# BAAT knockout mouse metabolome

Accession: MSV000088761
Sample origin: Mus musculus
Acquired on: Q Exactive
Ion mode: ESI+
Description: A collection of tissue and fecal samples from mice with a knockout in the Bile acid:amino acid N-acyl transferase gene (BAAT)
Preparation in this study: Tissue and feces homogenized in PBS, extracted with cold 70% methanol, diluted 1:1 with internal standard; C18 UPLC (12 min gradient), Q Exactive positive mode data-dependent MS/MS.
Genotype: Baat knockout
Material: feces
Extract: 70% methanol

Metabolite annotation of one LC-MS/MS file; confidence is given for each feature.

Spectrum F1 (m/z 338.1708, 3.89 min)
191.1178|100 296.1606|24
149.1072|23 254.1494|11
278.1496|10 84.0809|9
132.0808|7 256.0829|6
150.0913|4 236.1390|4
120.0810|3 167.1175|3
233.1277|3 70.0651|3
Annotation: Composition C16H24N3O5+; not identified further.

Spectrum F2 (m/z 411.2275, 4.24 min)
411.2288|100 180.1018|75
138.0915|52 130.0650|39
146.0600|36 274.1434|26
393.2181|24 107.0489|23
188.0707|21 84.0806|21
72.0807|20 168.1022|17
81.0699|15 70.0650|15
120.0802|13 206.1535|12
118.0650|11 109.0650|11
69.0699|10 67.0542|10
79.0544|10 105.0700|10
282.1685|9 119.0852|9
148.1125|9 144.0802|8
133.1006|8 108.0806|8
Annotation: Likely formula C24H30N2O4 ([M+H]+, ion C24H31N2O4+).
Ranked candidates for C24H30N2O4 [M+H]+: 0.35 1-N,4-N-bis(2-phenoxyethyl)cyclohexane-1,4-dicarboxamide, O=C(NCCOc1ccccc1)C1CCC(C(=O)NCCOc2ccccc2)CC1; 0.65 not listed

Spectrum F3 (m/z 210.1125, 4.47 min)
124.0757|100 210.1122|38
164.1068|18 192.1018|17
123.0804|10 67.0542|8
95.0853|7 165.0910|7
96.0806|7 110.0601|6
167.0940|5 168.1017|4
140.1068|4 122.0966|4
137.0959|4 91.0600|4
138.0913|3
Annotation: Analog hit: pantothenic acid | CC(C)(CO)C(O)C(=O)NCCC(=O)O | [M+H-2H2O]+ | delta +26.0157 | +C2H2. 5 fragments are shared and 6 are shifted. Ion formula C11H16NO3+. The link is tentative.

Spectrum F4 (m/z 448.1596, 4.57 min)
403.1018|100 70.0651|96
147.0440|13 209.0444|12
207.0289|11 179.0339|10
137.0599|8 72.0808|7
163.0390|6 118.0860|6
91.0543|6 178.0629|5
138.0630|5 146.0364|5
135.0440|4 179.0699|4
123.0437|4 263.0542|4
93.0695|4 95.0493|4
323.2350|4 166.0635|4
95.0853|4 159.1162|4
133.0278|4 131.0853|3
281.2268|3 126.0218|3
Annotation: Composition C22H26NO9+; not identified further.

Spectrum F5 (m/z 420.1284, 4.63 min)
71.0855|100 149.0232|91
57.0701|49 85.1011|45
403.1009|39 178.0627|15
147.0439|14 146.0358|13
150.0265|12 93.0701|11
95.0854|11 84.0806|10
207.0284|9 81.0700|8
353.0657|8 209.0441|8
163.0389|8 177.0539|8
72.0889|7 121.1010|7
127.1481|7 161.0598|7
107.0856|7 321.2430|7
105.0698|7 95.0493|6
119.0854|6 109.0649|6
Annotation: Ion formula probably C20H22NO9+.

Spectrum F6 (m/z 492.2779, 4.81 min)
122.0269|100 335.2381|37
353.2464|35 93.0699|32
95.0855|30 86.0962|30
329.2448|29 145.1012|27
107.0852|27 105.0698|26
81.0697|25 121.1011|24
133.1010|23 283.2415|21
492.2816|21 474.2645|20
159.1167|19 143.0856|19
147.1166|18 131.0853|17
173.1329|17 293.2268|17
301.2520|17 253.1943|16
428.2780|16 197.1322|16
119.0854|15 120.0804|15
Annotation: Composition C27H42NO5S+; not identified further. Likely class: Steroids and steroid derivatives.

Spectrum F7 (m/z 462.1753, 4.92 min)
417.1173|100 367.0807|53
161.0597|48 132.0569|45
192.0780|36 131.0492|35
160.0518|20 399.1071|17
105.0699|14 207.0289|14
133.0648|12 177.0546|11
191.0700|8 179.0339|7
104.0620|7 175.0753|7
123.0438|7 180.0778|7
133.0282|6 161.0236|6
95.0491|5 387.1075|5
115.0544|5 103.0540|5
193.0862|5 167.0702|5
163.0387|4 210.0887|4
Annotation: Composition C23H28NO9+; not identified further. Likely class: Coumarinolignans.

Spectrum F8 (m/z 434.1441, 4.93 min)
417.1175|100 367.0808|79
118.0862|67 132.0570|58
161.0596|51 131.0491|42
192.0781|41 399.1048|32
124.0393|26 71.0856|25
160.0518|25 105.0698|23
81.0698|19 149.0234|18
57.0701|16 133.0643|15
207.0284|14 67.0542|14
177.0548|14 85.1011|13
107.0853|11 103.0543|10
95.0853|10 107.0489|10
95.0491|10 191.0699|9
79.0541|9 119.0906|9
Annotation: Composition C21H24NO9+; not identified further.
